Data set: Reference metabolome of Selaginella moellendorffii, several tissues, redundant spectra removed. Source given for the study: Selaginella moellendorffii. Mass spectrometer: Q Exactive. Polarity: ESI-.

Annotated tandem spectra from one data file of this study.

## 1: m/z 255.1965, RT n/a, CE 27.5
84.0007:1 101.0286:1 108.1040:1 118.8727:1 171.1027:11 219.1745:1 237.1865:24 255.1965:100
C15H27O3-; most likely C15H28O3 as [M-H]-. No structure assigned.
Peak formulas, by exact mass: m/z 171.1027 C9H15O3- loss of C6H12 | m/z 237.1865 C15H25O2- loss of H2O | m/z 255.1965 C15H27O3- precursor

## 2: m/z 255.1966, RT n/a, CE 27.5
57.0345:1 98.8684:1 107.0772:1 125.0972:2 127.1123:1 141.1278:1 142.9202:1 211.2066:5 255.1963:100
C15H27O3-; most likely C15H28O3 as [M-H]-. No structure assigned.
Peak formulas, by exact mass: m/z 57.0345 C3H5O- loss of C12H22O2 | m/z 125.0972 C8H13O- loss of C7H14O2 | m/z 127.1123 C8H15O- loss of C7H12O2 | m/z 141.1278 C9H17O- loss of C6H10O2 | m/z 211.2066 C14H27O- loss of CO2 | m/z 255.1963 C15H27O3- precursor
Chance of each structure for C15H28O3 [M-H]-: 3-oxo-pentadecanoic acid, CCCCCCCCCCCCC(=O)CC(=O)O, p=11% | something else, p=89%

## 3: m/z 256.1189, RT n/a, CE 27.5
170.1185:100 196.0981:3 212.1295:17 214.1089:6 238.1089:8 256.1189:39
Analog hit: Alaremycin 2 | CC(=O)NC(C)C(=O)CCC(=O)O | [M-H]- | delta +70.0419 | +C4H6O. Likely C12H19NO5, observed as [M-H]-. The link is tentative.
Peak formulas, by exact mass: m/z 170.1185 C9H16NO2- loss of C3H2O3 | m/z 196.0981 C10H14NO3- loss of C2H4O2 | m/z 212.1295 C11H18NO3- loss of CO2 | m/z 214.1089 C10H16NO4- loss of C2H2O | m/z 238.1089 C12H16NO4- loss of H2O | m/z 256.1189 C12H18NO5- precursor

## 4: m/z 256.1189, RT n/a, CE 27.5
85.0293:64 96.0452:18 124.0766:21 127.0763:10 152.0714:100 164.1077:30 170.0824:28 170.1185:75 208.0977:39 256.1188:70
C12H18NO5-; most likely C12H19NO5 as [M-H]-. No structure assigned.
Peak formulas, by exact mass: m/z 85.0293 C4H5O2- loss of C8H13NO3 | m/z 96.0452 C5H6NO- loss of C7H12O4 | m/z 124.0766 C7H10NO- loss of C5H8O4 | m/z 127.0763 C7H11O2- loss of C5H7NO3 | m/z 152.0714 C8H10NO2- loss of C4H8O3 | m/z 164.1077 C10H14NO- loss of C2H4O4 | m/z 170.0824 C8H12NO3- loss of C4H6O2 | m/z 170.1185 C9H16NO2- loss of C3H2O3 | m/z 208.0977 C11H14NO3- loss of CH4O2 | m/z 256.1188 C12H18NO5- precursor

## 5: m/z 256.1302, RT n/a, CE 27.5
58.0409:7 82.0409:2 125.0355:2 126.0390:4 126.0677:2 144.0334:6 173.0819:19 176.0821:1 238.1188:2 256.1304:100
Best ion formula, uncertain: C11H18N3O4-.
Peak formulas, by exact mass: m/z 82.0409 C3H4N3- loss of C8H14O4 | m/z 125.0355 C5H5N2O2- loss of C6H13NO2 | m/z 126.0677 C5H8N3O- loss of C6H10O3 | m/z 173.0819 C8H13O4- loss of C3H5N3 | m/z 256.1304 C11H18N3O4- precursor
